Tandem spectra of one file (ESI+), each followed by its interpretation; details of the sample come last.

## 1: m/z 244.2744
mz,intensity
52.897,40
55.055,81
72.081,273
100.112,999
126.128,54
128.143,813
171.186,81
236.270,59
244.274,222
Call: Ion C14H34N3+, likely [M+H]+ of C14H33N3; structure open. Likely class: Organonitrogen compounds. (p = 1.00). It comes off at 566 s.
Annotated peaks: 244.274 = C14H34N3+ precursor; 171.186 = C10H23N2+ loss of C4H11N; 128.143 = C8H18N+; 126.128 = C8H16N+; 100.112 = C6H14N+; 72.081 = C4H10N+; 55.055 = C4H7+

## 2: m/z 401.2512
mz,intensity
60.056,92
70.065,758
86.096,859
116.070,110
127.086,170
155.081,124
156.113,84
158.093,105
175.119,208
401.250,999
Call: Tentative composition C17H33N6O5+. (p = 0.57). It comes off at 201 s.
Annotated peaks: 401.250 = C17H33N6O5+ precursor; 175.119 = C6H15N4O2+; 158.093 = C6H12N3O2+; 156.113 = C7H14N3O+; 155.081 = C7H11N2O2+; 127.086 = C6H11N2O+; 116.070 = C5H10NO2+; 86.096 = C5H12N+; 70.065 = C4H8N+

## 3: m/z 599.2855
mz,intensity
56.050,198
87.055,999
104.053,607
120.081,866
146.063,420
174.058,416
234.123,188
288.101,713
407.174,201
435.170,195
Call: Ion C26H43N6O8S+, likely [M+NH4]+ of C26H39N5O8S; structure open. (p = 0.94). It comes off at 280 s.
Annotated peaks: 435.170 = C20H27N4O5S+; 234.123 = C12H16N3O2+; 174.058 = C7H12NO2S+; 146.063 = C6H12NOS+; 120.081 = C8H10N+; 104.053 = C4H10NS+; 87.055 = C3H7N2O+; 56.050 = C3H6N+

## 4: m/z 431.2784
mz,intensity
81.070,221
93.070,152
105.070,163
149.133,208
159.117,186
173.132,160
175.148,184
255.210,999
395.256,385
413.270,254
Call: Ion C26H39O5+, likely [M+H]+ of C26H38O5; structure open. Likely class: Steroids and steroid derivatives. (p = 0.82). It comes off at 394 s.
Annotated peaks: 413.270 = C26H37O4+ loss of H2O; 395.256 = C26H35O3+ loss of 2 H2O; 255.210 = C19H27+; 175.148 = C13H19+; 173.132 = C13H17+; 159.117 = C12H15+; 149.133 = C11H17+; 105.070 = C8H9+; 93.070 = C7H9+; 81.070 = C6H9+

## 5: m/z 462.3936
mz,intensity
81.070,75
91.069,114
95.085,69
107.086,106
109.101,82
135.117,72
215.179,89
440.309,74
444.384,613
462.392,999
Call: Composition C29H52NO3+; not identified further. Likely class: Steroids and steroid derivatives. (p = 0.98). It comes off at 342 s.
Annotated peaks: 462.392 = C29H52NO3+ precursor; 444.384 = C29H50NO2+ loss of H2O; 215.179 = C16H23+; 135.117 = C10H15+; 109.101 = C8H13+; 107.086 = C8H11+; 95.085 = C7H11+; 81.070 = C6H9+

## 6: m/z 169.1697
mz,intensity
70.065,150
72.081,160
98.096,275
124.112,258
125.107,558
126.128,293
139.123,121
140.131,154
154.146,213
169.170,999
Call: Composition C10H21N2+; not identified further. (p = 0.97). It comes off at 559 s.
Annotated peaks: 169.170 = C10H21N2+ precursor; 139.123 = C8H15N2+ loss of C2H6; 126.128 = C8H16N+ loss of C2H5N; 125.107 = C7H13N2+ loss of C3H8; 124.112 = C8H14N+ loss of C2H7N; 98.096 = C6H12N+ loss of C4H9N; 72.081 = C4H10N+ loss of C6H11N; 70.065 = C4H8N+ loss of C6H13N

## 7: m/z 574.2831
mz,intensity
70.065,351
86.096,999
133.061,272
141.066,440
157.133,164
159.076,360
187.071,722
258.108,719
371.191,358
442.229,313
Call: Ion C23H40N7O10+, likely [M+H]+ of C23H39N7O10; structure open. Likely class: Carboxylic acids and derivatives. (p = 0.95). It comes off at 184 s.
Annotated peaks: 442.229 = C19H32N5O7+; 258.108 = C10H16N3O5+; 187.071 = C7H11N2O4+; 159.076 = C6H11N2O3+; 157.133 = C8H17N2O+; 141.066 = C6H9N2O2+; 133.061 = C4H9N2O3+; 86.096 = C5H12N+; 70.065 = C4H8N+

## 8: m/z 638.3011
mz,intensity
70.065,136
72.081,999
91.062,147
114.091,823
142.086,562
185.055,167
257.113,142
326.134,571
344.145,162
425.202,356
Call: Ion C29H44N5O11+, likely [M+H]+ of C29H43N5O11; structure open. Likely class: Carboxylic acids and derivatives. (p = 0.95). It comes off at 281 s.
Possible structures for C29H43N5O11 [M+H]+ (probability): COC(=O)C(Cc1ccc(O)cc1)NC(=O)C(NC(=O)C(CO)NC(=O)C(CC(=O)O)NC(=O)C(NC(C)=O)C(C)C)C(C)C (in silico): 0.22; something else: 0.78
Annotated peaks: 326.134 = C14H20N3O6+; 257.113 = C11H17N2O5+; 185.055 = C7H9N2O4+; 142.086 = C7H12NO2+; 114.091 = C6H12NO+; 72.081 = C4H10N+; 70.065 = C4H8N+

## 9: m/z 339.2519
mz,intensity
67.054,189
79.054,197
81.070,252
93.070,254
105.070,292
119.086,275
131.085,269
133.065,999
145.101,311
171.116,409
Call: Ion C20H35O4+, likely [M+H]+ of C20H34O4; structure open. (p = 0.71). It comes off at 415 s.
Annotated peaks: 171.116 = C13H15+; 145.101 = C11H13+; 133.065 = C9H9O+; 131.085 = C10H11+; 119.086 = C9H11+; 105.070 = C8H9+; 93.070 = C7H9+; 81.070 = C6H9+; 79.054 = C6H7+; 67.054 = C5H7+

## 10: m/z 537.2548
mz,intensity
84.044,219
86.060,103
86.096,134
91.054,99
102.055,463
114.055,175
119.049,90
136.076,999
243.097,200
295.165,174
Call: Ion C25H37N4O9+, likely [M+H]+ of C25H36N4O9; structure open. Likely class: Polypeptides. (p = 1.00). It comes off at 270 s.
Annotated peaks: 295.165 = C15H23N2O4+; 243.097 = C10H15N2O5+; 136.076 = C8H10NO+; 119.049 = C8H7O+; 114.055 = C5H8NO2+; 102.055 = C4H8NO2+; 91.054 = C7H7+; 86.096 = C5H12N+; 86.060 = C4H8NO+; 84.044 = C4H6NO+

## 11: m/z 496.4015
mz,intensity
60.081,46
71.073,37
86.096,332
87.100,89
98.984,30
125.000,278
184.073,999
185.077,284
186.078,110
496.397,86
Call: Unknown. It comes off at 424 s.

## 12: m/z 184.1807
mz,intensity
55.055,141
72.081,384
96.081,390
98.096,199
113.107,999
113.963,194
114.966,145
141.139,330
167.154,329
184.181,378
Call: Ion C10H22N3+, likely [M+H]+ of C10H21N3; structure open. (p = 0.93). It comes off at 562 s.
Annotated peaks: 184.181 = C10H22N3+ precursor; 167.154 = C10H19N2+ loss of NH3; 141.139 = C8H17N2+ loss of C2H5N; 113.107 = C6H13N2+ loss of C4H9N; 98.096 = C6H12N+ loss of C4H10N2; 96.081 = C6H10N+ loss of C4H12N2; 72.081 = C4H10N+; 55.055 = C4H7+

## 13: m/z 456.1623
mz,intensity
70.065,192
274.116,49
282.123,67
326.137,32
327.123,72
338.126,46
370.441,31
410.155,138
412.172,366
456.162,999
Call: Composition C20H22N7O6+; not identified further. Likely class: Pteridines and derivatives. (p = 0.93). It comes off at 179 s.
Possible structures for C20H23N7O7 [M+H-H2O]+ (probability): Folinic acid, Nc1nc(=O)c2c([nH]1)NCC(CNc1ccc(C(=O)NC(CCC(=O)O)C(=O)O)cc1)N2C=O: 0.30; something else: 0.70
Annotated peaks: 456.162 = C20H22N7O6+ precursor; 412.172 = C19H22N7O4+ loss of CO2; 410.155 = C19H20N7O4+ loss of CH2O2; 326.137 = C15H16N7O2+; 282.123 = C16H16N3O2+; 70.065 = C4H8N+

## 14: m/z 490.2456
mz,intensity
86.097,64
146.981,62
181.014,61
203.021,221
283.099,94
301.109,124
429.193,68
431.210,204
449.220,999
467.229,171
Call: Not annotated. It comes off at 415 s.

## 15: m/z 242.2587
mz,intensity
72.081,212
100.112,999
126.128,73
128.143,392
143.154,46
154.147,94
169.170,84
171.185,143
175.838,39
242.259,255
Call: Ion C14H32N3+, likely [M+H]+ of C14H31N3; structure open. (p = 0.90). It comes off at 558 s.
Annotated peaks: 242.259 = C14H32N3+ precursor; 171.185 = C10H23N2+ loss of C4H9N; 169.170 = C10H21N2+ loss of C4H11N; 143.154 = C8H19N2+ loss of C6H13N; 128.143 = C8H18N+; 126.128 = C8H16N+; 100.112 = C6H14N+; 72.081 = C4H10N+

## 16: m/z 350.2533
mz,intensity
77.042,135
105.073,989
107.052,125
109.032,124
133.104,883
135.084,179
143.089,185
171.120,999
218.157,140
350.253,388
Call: No annotation. It comes off at 396 s.

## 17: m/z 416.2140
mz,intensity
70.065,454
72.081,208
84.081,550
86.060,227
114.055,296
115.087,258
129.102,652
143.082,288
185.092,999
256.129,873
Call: Ion C17H30N5O7+, likely [M+H]+ of C17H29N5O7; structure open. (p = 0.93). It comes off at 189 s.
Annotated peaks: 256.129 = C11H18N3O4+; 185.092 = C8H13N2O3+; 143.082 = C6H11N2O2+; 129.102 = C6H13N2O+; 115.087 = C5H11N2O+; 114.055 = C5H8NO2+; 86.060 = C4H8NO+; 84.081 = C5H10N+; 72.081 = C4H10N+; 70.065 = C4H8N+

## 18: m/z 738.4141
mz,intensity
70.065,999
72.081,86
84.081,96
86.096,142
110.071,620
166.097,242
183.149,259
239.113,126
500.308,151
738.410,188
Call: Best formula C39H53F2N7O5 as [M+H]+; not identified further. It comes off at 222 s.
Annotated peaks: 738.410 = C39H54F2N7O5+ precursor; 239.113 = C10H15N4O3+; 183.149 = C10H19N2O+; 166.097 = C8H12N3O+; 110.071 = C5H8N3+; 86.096 = C5H12N+; 84.081 = C5H10N+; 72.081 = C4H10N+; 70.065 = C4H8N+

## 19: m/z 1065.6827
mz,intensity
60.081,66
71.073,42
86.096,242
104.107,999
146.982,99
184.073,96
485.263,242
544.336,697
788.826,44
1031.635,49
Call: Composition C52H104N2NaO14P2+; not identified further. Likely class: Glycerophospholipids. (p = 0.99). It comes off at 470 s.
Annotated peaks: 146.982 = C2H5NaO4P+; 104.107 = C5H14NO+; 86.096 = C5H12N+; 60.081 = C3H10N+

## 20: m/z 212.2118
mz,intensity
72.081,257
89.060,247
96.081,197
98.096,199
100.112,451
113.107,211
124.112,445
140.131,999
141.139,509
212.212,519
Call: Composition C12H26N3+; not identified further. (p = 0.93). It comes off at 563 s.
Annotated peaks: 212.212 = C12H26N3+ precursor; 141.139 = C8H17N2+ loss of C4H9N; 124.112 = C8H14N+ loss of C4H12N2; 113.107 = C6H13N2+ loss of C6H13N; 100.112 = C6H14N+; 98.096 = C6H12N+; 96.081 = C6H10N+; 72.081 = C4H10N+

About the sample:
Organism: Mus musculus
Instrument: Q Exactive
Extract: 70% methanol
Genotype: Baat knockout
Material: liver
Project: BAAT knockout mouse metabolome
